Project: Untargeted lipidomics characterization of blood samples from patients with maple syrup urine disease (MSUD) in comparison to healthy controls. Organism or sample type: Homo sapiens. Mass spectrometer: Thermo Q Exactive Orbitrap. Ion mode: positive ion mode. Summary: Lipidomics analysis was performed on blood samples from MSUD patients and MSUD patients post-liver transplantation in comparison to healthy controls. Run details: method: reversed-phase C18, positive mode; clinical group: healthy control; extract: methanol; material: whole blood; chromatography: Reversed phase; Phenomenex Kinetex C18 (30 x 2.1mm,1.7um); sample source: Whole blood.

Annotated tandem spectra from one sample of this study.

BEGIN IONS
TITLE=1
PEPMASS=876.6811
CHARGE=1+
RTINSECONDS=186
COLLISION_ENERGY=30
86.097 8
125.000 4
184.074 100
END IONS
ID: [M+H]+ of PC O-44:6, C52H94NO7P (rule-based lipid annotation).
Peak formulas, by exact mass: 86.097 = C5H12N+ | 184.074 = C5H15NO4P+

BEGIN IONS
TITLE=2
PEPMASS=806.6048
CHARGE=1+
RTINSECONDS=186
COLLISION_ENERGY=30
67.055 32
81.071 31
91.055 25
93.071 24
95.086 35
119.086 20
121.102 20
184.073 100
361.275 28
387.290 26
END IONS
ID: Ion formula probably C47H85NO7P+. Likely class: Glycerophospholipids. Estimated probability 0.53.
Peak formulas, by exact mass: 67.055 = C5H7+ | 81.071 = C6H9+ | 91.055 = C7H7+ | 93.071 = C7H9+ | 95.086 = C7H11+ | 119.086 = C9H11+ | 121.102 = C9H13+ | 184.073 = C9H12O4+• | 361.275 = C23H37O3+

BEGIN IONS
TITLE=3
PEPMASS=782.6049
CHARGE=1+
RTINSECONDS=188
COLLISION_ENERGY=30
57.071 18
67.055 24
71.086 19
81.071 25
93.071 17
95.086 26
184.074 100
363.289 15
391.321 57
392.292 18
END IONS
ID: Composition C45H85NO7P+; not identified further. Estimated probability 0.97.
Peak formulas, by exact mass: 57.071 = C4H9+ | 67.055 = C5H7+ | 71.086 = C5H11+ | 81.071 = C6H9+ | 93.071 = C7H9+ | 95.086 = C7H11+ | 184.074 = C5H15NO4P+

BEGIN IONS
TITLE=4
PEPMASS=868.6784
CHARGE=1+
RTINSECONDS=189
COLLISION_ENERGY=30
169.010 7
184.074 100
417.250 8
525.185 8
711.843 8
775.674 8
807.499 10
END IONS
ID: phosphatidylcholine; PC 42:3; C50H94NO8P; [M+H]+.
Peak formulas, by exact mass: 184.074 = C5H15NO4P+

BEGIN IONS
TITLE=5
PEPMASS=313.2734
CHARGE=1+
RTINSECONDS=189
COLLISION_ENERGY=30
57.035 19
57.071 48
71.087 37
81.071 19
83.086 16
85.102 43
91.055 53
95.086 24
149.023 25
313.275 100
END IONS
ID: Composition C19H37O3+; not identified further. Estimated probability 1.00.
Peak formulas, by exact mass: 57.035 = C3H5O+ | 57.071 = C4H9+ | 71.087 = C5H11+ | 81.071 = C6H9+ | 83.086 = C6H11+ | 85.102 = C6H13+ | 91.055 = C7H7+ | 95.086 = C7H11+ | 313.275 = precursor

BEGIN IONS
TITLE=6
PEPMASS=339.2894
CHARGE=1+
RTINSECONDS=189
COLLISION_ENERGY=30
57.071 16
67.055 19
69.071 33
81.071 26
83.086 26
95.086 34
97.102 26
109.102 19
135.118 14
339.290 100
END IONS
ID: Composition C21H39O3+; not identified further. Possibly formed in the source. Estimated probability 1.00.
Peak formulas, by exact mass: 57.071 = C4H9+ | 67.055 = C5H7+ | 69.071 = C5H9+ | 81.071 = C6H9+ | 83.086 = C6H11+ | 95.086 = C7H11+ | 97.102 = C7H13+ | 109.102 = C8H13+ | 135.118 = C10H15+ | 339.290 = precursor

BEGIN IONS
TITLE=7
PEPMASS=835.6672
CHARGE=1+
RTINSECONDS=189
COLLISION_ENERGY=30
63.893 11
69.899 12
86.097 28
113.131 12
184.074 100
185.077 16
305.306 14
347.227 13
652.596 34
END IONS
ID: Composition C47H93N2NaO6P+; not identified further. Another ion of the same compound would help confirm this. Estimated probability 0.98.
Peak formulas, by exact mass: 86.097 = C5H12N+

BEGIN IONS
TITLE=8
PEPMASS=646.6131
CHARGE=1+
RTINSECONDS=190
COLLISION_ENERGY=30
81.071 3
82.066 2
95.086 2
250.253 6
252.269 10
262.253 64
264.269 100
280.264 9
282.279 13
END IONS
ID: [M+H]+ of Cer 42:3;O2, C42H79NO3 (rule-based lipid annotation).
Peak formulas, by exact mass: 252.269 = C17H34N+

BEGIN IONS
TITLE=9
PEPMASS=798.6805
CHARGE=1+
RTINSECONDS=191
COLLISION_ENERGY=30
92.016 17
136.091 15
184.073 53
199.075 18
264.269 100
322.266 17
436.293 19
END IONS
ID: [M+H]+ of HexCer 18:1;O2/23:0, C47H91NO8 (rule-based lipid annotation).
Peak formulas, by exact mass: 436.293 = C21H42NO8+

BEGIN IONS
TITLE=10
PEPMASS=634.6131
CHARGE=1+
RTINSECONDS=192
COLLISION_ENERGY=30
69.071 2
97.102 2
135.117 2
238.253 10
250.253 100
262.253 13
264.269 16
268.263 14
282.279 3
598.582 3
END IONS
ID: Likely formula C41H79NO3 ([M+H]+, ion C41H80NO3+). Estimated probability 0.94.
Peak formulas, by exact mass: 250.253 = C17H32N+

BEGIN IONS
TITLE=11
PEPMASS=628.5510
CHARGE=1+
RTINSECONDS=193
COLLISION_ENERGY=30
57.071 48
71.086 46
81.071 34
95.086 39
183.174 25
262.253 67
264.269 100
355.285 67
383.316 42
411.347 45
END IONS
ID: Lipid: TG 34:0 (C37H70O6, [M+NH4]+).
Peak formulas, by exact mass: 57.071 = C4H9+ | 71.086 = C5H11+ | 81.071 = C6H9+ | 95.086 = C7H11+ | 355.285 = C21H39O4+

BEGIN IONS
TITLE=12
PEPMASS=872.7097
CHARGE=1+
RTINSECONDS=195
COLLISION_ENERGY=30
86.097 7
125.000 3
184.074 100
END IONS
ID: Likely formula C50H98NO8P ([M+H]+, ion C50H99NO8P+). Likely class: Glycerophospholipids. Estimated probability 1.00.
Peak formulas, by exact mass: 86.097 = C5H12N+ | 184.074 = C5H15NO4P+

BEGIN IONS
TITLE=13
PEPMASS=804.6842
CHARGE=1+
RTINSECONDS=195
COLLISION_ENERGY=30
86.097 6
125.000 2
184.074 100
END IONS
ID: Lipid: PC O-38:0 (C46H94NO7P, [M+H]+). Only the total of carbons and double bonds is known.
Peak formulas, by exact mass: 86.097 = C5H12N+ | 184.074 = C5H15NO4P+

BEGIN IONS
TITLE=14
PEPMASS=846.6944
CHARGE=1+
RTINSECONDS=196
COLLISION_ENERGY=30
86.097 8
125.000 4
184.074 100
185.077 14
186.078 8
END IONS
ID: phosphatidylcholine; PC 40:0; C48H96NO8P; [M+H]+. Only the total of carbons and double bonds is known.
Peak formulas, by exact mass: 86.097 = C5H12N+ | 184.074 = C5H15NO4P+

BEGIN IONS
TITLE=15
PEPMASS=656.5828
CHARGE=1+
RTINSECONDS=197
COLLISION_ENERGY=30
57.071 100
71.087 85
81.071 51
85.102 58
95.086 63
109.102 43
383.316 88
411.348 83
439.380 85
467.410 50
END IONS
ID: Composition C39H78NO6+; not identified further. Estimated probability 1.00.
Peak formulas, by exact mass: 57.071 = C4H9+ | 71.087 = C5H11+ | 81.071 = C6H9+ | 85.102 = C6H13+ | 95.086 = C7H11+ | 109.102 = C8H13+ | 411.348 = C25H47O4+ | 439.380 = C27H51O4+

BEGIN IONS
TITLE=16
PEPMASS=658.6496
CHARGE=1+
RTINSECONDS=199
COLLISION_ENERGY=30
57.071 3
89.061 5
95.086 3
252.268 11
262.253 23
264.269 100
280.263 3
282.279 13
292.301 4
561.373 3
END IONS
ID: ceramide; Cer 18:1;O2/26:1; C44H85NO3; [M+H-H2O]+. Double-bond positions are not determined.
Peak formulas, by exact mass: 262.253 = C18H32N+ | 292.301 = C20H38N+

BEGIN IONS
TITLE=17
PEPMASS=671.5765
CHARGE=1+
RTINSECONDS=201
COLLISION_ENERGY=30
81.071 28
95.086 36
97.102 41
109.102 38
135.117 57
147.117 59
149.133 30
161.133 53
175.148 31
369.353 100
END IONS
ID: Composition C42H80KO3+; not identified further. Another ion of the same compound would help confirm this. Estimated probability 0.96.
Peak formulas, by exact mass: 81.071 = C6H9+ | 95.086 = C7H11+ | 97.102 = C7H13+ | 109.102 = C8H13+ | 135.117 = C10H15+ | 147.117 = C11H15+ | 149.133 = C11H17+ | 175.148 = C13H19+ | 369.353 = C27H45+

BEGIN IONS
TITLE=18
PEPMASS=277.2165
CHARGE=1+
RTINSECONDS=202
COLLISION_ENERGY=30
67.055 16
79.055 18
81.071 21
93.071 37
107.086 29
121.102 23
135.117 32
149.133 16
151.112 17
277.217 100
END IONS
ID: Composition C18H29O2+; not identified further. Estimated probability 1.00.
Peak formulas, by exact mass: 67.055 = C5H7+ | 79.055 = C6H7+ (loss of C12H22O2) | 81.071 = C6H9+ (loss of C12H20O2) | 93.071 = C7H9+ (loss of C11H20O2) | 107.086 = C8H11+ (loss of C10H18O2) | 121.102 = C9H13+ (loss of C9H16O2) | 135.117 = C10H15+ (loss of C8H14O2) | 149.133 = C11H17+ (loss of C7H12O2) | 151.112 = C10H15O+ (loss of C8H14O) | 277.217 = precursor

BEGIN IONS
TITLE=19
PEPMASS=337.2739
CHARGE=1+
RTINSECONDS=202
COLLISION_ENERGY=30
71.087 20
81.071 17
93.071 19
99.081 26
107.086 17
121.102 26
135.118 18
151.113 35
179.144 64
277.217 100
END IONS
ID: Composition C21H37O3+; not identified further. Possibly formed in the source. Estimated probability 1.00.
Peak formulas, by exact mass: 71.087 = C5H11+ | 81.071 = C6H9+ | 93.071 = C7H9+ | 99.081 = C6H11O+ | 107.086 = C8H11+ | 121.102 = C9H13+ | 135.118 = C10H15+ | 151.113 = C10H15O+ (loss of C11H22O2) | 179.144 = C12H19O+ (loss of C9H18O2) | 277.217 = C18H29O2+ (loss of C3H8O)

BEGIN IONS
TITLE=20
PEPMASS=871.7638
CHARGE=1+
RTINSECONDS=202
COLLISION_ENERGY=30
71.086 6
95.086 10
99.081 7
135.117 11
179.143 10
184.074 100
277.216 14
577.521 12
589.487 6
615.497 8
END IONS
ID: Fragments are those of a sphingomyelin. Mass fits SM 46:1;O2, C51H103N2O6P, as [M+H]+.
Peak formulas, by exact mass: 71.086 = C5H11+ | 95.086 = C7H11+ | 99.081 = C6H11O+ | 135.117 = C10H15+ | 184.074 = C5H15NO4P+

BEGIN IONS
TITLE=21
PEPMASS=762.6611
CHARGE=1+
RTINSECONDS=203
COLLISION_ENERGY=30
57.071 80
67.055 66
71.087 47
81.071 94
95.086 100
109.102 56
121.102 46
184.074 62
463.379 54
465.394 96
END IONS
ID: [M+NH4]+ of TG 44:3, C47H84O6 (rule-based lipid annotation).
Peak formulas, by exact mass: 57.071 = C4H9+ | 67.055 = C5H7+ | 71.087 = C5H11+ | 81.071 = C6H9+ | 95.086 = C7H11+ | 109.102 = C8H13+ | 121.102 = C9H13+

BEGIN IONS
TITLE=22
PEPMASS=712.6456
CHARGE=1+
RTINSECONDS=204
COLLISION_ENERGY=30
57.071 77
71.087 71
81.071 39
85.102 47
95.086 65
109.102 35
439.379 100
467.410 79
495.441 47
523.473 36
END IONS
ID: Lipid: TG 40:0 (C43H82O6, [M+NH4]+).
Peak formulas, by exact mass: 57.071 = C4H9+ | 71.087 = C5H11+ | 81.071 = C6H9+ | 85.102 = C6H13+ | 95.086 = C7H11+ | 109.102 = C8H13+ | 467.410 = C29H55O4+ | 523.473 = C33H63O4+ (loss of C10H23NO2)

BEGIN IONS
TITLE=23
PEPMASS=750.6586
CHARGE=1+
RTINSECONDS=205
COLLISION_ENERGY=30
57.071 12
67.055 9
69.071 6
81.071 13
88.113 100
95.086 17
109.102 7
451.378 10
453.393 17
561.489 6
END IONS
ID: Composition C46H88NO6+; not identified further. Estimated probability 0.96.
Peak formulas, by exact mass: 57.071 = C4H9+ | 67.055 = C5H7+ | 69.071 = C5H9+ | 81.071 = C6H9+ | 95.086 = C7H11+ | 109.102 = C8H13+ | 561.489 = C36H65O4+ (loss of C10H23NO2)

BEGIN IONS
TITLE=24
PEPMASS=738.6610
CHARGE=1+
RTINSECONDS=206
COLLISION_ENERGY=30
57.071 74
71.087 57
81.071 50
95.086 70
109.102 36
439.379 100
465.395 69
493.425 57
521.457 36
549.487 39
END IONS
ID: triacylglycerol; TG 42:1; C45H84O6; [M+NH4]+. Sum composition; the individual chains are not resolved.
Peak formulas, by exact mass: 57.071 = C4H9+ | 71.087 = C5H11+ | 81.071 = C6H9+ | 95.086 = C7H11+ | 109.102 = C8H13+ | 465.395 = C29H53O4+

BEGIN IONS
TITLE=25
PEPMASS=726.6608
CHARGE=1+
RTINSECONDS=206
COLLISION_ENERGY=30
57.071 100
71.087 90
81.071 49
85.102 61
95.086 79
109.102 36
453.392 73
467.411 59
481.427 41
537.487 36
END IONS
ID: Lipid: TG 41:0 (C44H84O6, [M+NH4]+).
Peak formulas, by exact mass: 57.071 = C4H9+ | 71.087 = C5H11+ | 81.071 = C6H9+ | 85.102 = C6H13+ | 95.086 = C7H11+ | 109.102 = C8H13+ | 467.411 = C29H55O4+ | 481.427 = C30H57O4+

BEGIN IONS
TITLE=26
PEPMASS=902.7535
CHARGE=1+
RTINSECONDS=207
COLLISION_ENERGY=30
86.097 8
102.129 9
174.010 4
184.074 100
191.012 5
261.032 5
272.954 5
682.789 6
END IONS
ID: Level 3: PC 44:0 | C52H104NO8P | [M+H]+.
Peak formulas, by exact mass: 86.097 = C5H12N+ | 102.129 = C6H16N+ | 184.074 = C5H15NO4P+ | 191.012 = C6H8O5P+

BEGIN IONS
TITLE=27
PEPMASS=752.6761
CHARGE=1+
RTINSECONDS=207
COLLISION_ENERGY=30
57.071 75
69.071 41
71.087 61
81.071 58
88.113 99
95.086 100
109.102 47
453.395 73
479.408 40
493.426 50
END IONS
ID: Composition C46H90NO6+; not identified further. Estimated probability 0.99.
Peak formulas, by exact mass: 57.071 = C4H9+ | 69.071 = C5H9+ | 71.087 = C5H11+ | 81.071 = C6H9+ | 95.086 = C7H11+ | 109.102 = C8H13+ | 453.395 = C28H53O4+

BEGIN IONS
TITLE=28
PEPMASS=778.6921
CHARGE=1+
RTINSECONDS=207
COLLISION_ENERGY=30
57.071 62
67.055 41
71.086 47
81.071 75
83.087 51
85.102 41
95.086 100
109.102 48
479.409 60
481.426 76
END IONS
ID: Lipid: TG 45:2 (C48H88O6, [M+NH4]+). Only the total of carbons and double bonds is known.
Peak formulas, by exact mass: 57.071 = C4H9+ | 67.055 = C5H7+ | 71.086 = C5H11+ | 81.071 = C6H9+ | 83.087 = C6H11+ | 85.102 = C6H13+ | 95.086 = C7H11+ | 109.102 = C8H13+

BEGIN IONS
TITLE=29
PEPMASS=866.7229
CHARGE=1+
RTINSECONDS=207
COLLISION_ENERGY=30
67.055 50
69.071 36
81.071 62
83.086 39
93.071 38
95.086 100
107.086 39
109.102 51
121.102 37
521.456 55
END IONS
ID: Likely formula C55H92O6 ([M+NH4]+, ion C55H96NO6+). Estimated probability 0.95.
Peak formulas, by exact mass: 67.055 = C5H7+ | 69.071 = C5H9+ | 81.071 = C6H9+ | 83.086 = C6H11+ | 93.071 = C7H9+ | 95.086 = C7H11+ | 107.086 = C8H11+ | 109.102 = C8H13+ | 121.102 = C9H13+

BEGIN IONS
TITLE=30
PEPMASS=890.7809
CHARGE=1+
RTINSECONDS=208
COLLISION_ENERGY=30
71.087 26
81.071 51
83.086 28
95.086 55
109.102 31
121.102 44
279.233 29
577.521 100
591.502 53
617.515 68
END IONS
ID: Likely formula C55H100O7 ([M+NH4]+, ion C55H104NO7+). Estimated probability 0.93.
Peak formulas, by exact mass: 71.087 = C5H11+ | 81.071 = C6H9+ | 83.086 = C6H11+ | 95.086 = C7H11+ | 109.102 = C8H13+ | 121.102 = C9H13+ | 279.233 = C18H31O2+ | 577.521 = C37H69O4+ | 591.502 = C37H67O5+

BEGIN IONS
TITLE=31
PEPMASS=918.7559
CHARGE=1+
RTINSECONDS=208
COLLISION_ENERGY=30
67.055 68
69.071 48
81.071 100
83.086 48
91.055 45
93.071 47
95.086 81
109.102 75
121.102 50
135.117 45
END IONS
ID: Ion formula probably C59H100NO6+.
Peak formulas, by exact mass: 67.055 = C5H7+ | 69.071 = C5H9+ | 81.071 = C6H9+ | 83.086 = C6H11+ | 91.055 = C7H7+ | 93.071 = C7H9+ | 95.086 = C7H11+ | 109.102 = C8H13+ | 121.102 = C9H13+ | 135.117 = C10H15+

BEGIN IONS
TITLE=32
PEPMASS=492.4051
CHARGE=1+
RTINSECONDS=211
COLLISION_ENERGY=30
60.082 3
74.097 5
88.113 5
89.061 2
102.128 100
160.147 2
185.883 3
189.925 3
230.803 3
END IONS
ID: Ion formula probably C30H54NO4+. Estimated probability 0.65.
Peak formulas, by exact mass: 74.097 = C4H12N+ | 88.113 = C5H14N+ | 102.128 = C6H16N+

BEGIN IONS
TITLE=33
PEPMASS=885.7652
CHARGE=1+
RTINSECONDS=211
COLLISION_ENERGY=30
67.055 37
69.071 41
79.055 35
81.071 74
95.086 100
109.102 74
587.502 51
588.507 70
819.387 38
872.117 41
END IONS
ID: Composition C55H101N2O6+; not identified further. Another ion of the same compound would help confirm this. Estimated probability 0.96.
Peak formulas, by exact mass: 67.055 = C5H7+ | 69.071 = C5H9+ | 79.055 = C6H7+ | 81.071 = C6H9+ | 95.086 = C7H11+ | 109.102 = C8H13+ | 587.502 = C33H67N2O6+

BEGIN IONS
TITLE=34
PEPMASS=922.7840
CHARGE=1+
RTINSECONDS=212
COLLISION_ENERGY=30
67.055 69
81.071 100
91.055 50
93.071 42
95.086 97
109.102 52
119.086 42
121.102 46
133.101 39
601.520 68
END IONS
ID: triacylglycerol; TG 56:7; C59H100O6; [M+NH4]+.
Peak formulas, by exact mass: 67.055 = C5H7+ | 81.071 = C6H9+ | 91.055 = C7H7+ | 93.071 = C7H9+ | 95.086 = C7H11+ | 109.102 = C8H13+ | 119.086 = C9H11+ | 121.102 = C9H13+ | 133.101 = C10H13+

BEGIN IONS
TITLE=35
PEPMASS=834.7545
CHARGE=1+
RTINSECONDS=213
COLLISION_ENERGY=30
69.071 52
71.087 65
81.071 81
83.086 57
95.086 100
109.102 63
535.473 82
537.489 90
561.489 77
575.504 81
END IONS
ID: [M+NH4]+ of TG 49:2, C52H96O6 (rule-based lipid annotation).
Peak formulas, by exact mass: 69.071 = C5H9+ | 71.087 = C5H11+ | 81.071 = C6H9+ | 83.086 = C6H11+ | 95.086 = C7H11+ | 109.102 = C8H13+ | 535.473 = C34H63O4+ | 561.489 = C36H65O4+

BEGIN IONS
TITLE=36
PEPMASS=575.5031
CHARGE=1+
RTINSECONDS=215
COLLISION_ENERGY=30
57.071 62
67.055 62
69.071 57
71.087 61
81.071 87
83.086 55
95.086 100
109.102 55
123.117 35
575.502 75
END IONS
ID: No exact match. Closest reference: DG 34:1 ([M+H-H2O]+ 577.5190), shifted by -2.0157 (-H2). Ion formula C37H67O4+. Treat the relationship as a lead only.
Peak formulas, by exact mass: 57.071 = C4H9+ | 67.055 = C5H7+ | 69.071 = C5H9+ | 71.087 = C5H11+ | 81.071 = C6H9+ | 83.086 = C6H11+ | 95.086 = C7H11+ | 109.102 = C8H13+ | 123.117 = C9H15+ | 575.502 = precursor

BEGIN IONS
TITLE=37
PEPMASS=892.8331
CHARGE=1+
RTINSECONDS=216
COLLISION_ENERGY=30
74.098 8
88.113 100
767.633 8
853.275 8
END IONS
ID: Composition C56H110NO6+; not identified further. Estimated probability 0.90.

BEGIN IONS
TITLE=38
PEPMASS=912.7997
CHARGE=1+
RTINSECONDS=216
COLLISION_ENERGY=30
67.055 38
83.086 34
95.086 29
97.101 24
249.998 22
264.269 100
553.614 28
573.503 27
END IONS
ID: Composition C56H107NNaO6+; not identified further. Another ion of the same compound would help confirm this. Estimated probability 0.91.
Peak formulas, by exact mass: 67.055 = C5H7+ | 83.086 = C6H11+ | 95.086 = C7H11+ | 97.101 = C7H13+
